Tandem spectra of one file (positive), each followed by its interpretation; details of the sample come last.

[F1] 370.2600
VERY STRONG at m/z 317.211 [C20H29O3+], 271.206 [C19H27O+].
STRONG at m/z 253.195 [C19H25+], 211.148, 123.117 [C9H15+], 201.164 [C15H21+], 299.200 [C20H27O2+].
MEDIUM at m/z 318.215, 289.216 [C19H29O2+], 335.220 [C20H31O4+], 353.248, 247.169, 197.133 [C15H17+], 209.117 [C12H17O3+], 272.209, 133.101 [C10H13+], 159.117 [C12H15+], 93.070 [C7H9+], 155.086 [C12H11+], 107.086 [C8H11+], 121.101 [C9H13+], 261.148, 81.070 [C6H9+], 254.199, 147.117 [C11H15+], 257.154 [C17H21O2+], 109.101 [C8H13+], 145.101 [C11H13+].
Interpretation: Likely formula C20H32O5 ([M+NH4]+, ion C20H36NO5+). Retention time: 3.9 min.

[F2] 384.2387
VERY STRONG at m/z 167.107 [C10H15O2+], 149.096 [C10H13O+].
STRONG at m/z 107.086 [C8H11+], 303.195 [C19H27O3+], 321.206 [C19H29O4+], 349.201 [C20H29O5+].
MEDIUM at m/z 285.185 [C19H25O2+], 121.101 [C9H13+], 95.086 [C7H11+], 81.070 [C6H9+], 189.164 [C14H21+], 109.101 [C8H13+], 159.117 [C12H15+], 133.101 [C10H13+], 147.117 [C11H15+], 275.200 [C18H27O2+], 215.143, 93.070 [C7H9+], 171.117 [C13H15+], 257.190 [C18H25O+], 173.132 [C13H17+], 145.101 [C11H13+], 105.070 [C8H9+], 155.107 [C9H15O2+], 119.086 [C9H11+], 243.174 [C17H23O+], 168.111, 115.039 [C5H7O3+].
Interpretation: Likely formula C20H30O6 ([M+NH4]+, ion C20H34NO6+). Retention time: 3.9 min.

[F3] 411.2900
VERY STRONG at m/z 341.248 [C23H33O2+].
STRONG at m/z 359.258 [C23H35O3+].
MEDIUM at m/z 371.181, 323.237 [C23H31O+], 159.117 [C12H15+], 357.243 [C23H33O3+], 81.070 [C6H9+], 95.086 [C7H11+], 161.133 [C12H17+], 281.225 [C21H29+], 411.284, 213.164 [C16H21+], 107.086 [C8H11+], 121.101 [C9H13+], 171.117 [C13H15+], 145.102 [C11H13+], 157.101 [C12H13+], 133.101 [C10H13+], 119.085 [C9H11+], 147.117 [C11H15+], 109.101 [C8H13+], 197.133 [C15H17+], 211.148 [C16H19+], 393.276, 105.070 [C8H9+], 93.070 [C7H9+], 173.133 [C13H17+], 251.179 [C19H23+].
Interpretation: Composition C27H39O3+; not identified further. Likely class: Steroids and steroid derivatives. Retention time: 3.9 min.

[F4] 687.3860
VERY STRONG at m/z 355.189.
STRONG at m/z 337.177 [C20H26NaO3+].
MEDIUM at m/z 356.192, 338.181.
WEAK at m/z 355.242.
Interpretation: Composition C40H56NaO8+; not identified further. Retention time: 3.9 min.

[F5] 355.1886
VERY STRONG at m/z 337.177 [C20H26NaO3+], 355.188 [precursor].
MEDIUM at m/z 338.181, 159.117 [C12H15+], 297.184, 161.133 [C12H17+], 81.070 [C6H9+], 145.101 [C11H13+].
WEAK at m/z 95.086 [C7H11+], 147.117 [C11H15+], 337.250, 121.101, 107.086, 173.133, 133.101, 135.117, 105.070, 315.195.
Interpretation: Likely formula C20H28O4 ([M+Na]+, ion C20H28NaO4+). Likely class: Prenol lipids. Retention time: 3.9 min.

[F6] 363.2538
VERY STRONG at m/z 345.243 [C22H33O3+].
STRONG at m/z 327.232 [C22H31O2+], 253.195 [C19H25+], 159.117 [C12H15+], 346.246.
MEDIUM at m/z 283.169 [C19H23O2+], 271.206 [C19H27O+], 133.101 [C10H13+], 328.235, 121.101 [C9H13+], 147.117 [C11H15+], 161.133 [C12H17+], 145.101 [C11H13+], 105.070 [C8H9+], 107.086 [C8H11+], 173.133 [C13H17+], 329.175, 254.199, 309.221 [C22H29O+], 81.070 [C6H9+], 281.226 [C21H29+], 95.086 [C7H11+], 135.117 [C10H15+], 299.236 [C21H31O+], 131.086 [C10H11+], 237.164, 185.133 [C14H17+], 157.101 [C12H13+].
Interpretation: Likely formula C22H34O4 ([M+H]+, ion C22H35O4+). Likely class: Steroids and steroid derivatives. Retention time: 3.9 min.
Chance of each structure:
  Dinorhyocholic acid, CC(C(=O)O)C1CCC2C3C(O)C(O)C4CC(O)CCC4(C)C3CCC12C as [M+H-H2O]+, p=0.12
  CC1C(=O)OC2CC3C4CCC5CC(O)C(O)CC5(C)C4CCC3(C)C21 as [M+H]+, p=0.09
  CC(C(=O)O)C1CCC2C3CCC4CC(O)CCC4(C)C3C(=O)CC12C as [M+H]+, p=0.08
  Dinoravicholic acid, CC(C(=O)O)C1C(O)CC2C3C(O)CC4CC(O)CCC4(C)C3CCC21C as [M+H-H2O]+, p=0.07
  none of these, p=0.64

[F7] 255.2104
VERY STRONG at m/z 255.211 [precursor].
MEDIUM at m/z 159.117 [C12H15+], 81.070 [C6H9+], 173.133 [C13H17+], 145.101 [C11H13+], 147.117 [C11H15+], 95.086 [C7H11+], 161.133 [C12H17+], 199.148 [C15H19+], 105.070 [C8H9+], 107.086 [C8H11+], 56.965, 133.101 [C10H13+], 93.070 [C7H9+].
WEAK at m/z 109.101 [C8H13+], 121.101 [C9H13+], 131.086 [C10H11+], 180.080, 204.091, 188.078, 119.086 [C9H11+], 213.096, 185.133 [C14H17+], 67.055 [C5H7+], 181.088, 237.148, 190.093, 187.149 [C14H19+].
Interpretation: Composition C19H27+; not identified further. Retention time: 4.0 min.

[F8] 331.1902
VERY STRONG at m/z 331.190 [precursor], 203.107 [C13H15O2+], 313.179 [C20H25O3+].
STRONG at m/z 159.081 [C11H11O+], 267.174 [C19H23O+].
MEDIUM at m/z 285.148 [C18H21O3+], 314.183, 269.190 [C19H25O+], 145.065 [C10H9O+], 204.110, 239.143 [C17H19O+], 185.096 [C13H13O+], 133.065 [C9H9O+], 315.195, 285.184 [C19H25O2+], 251.180 [C19H23+], 160.084, 268.177, 163.076 [C10H11O2+], 215.107 [C14H15O2+], 157.101 [C12H13+].
WEAK at m/z 171.117 [C13H15+], 286.152, 225.128 [C16H17O+], 107.086 [C8H11+], 59.050 [C3H7O+], 211.112, 297.184.
Interpretation: Composition C20H27O4+; not identified further. Likely class: Prenol lipids. Retention time: 4.0 min.

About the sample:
Source: Rattus norvegicus
Mass spectrometer: Q Exactive
Study design: Fecal metabolomics of male Sprague Dawley rats fed a control diet or a prebiotic diet (galactooligosaccharides and polydextrose) over several weeks. Samples were collected at two research sites, alongside environmental and blank controls.
Sample: material: feces
Dataset: ONR RatStudy
Keywords: Sleep Deprivation
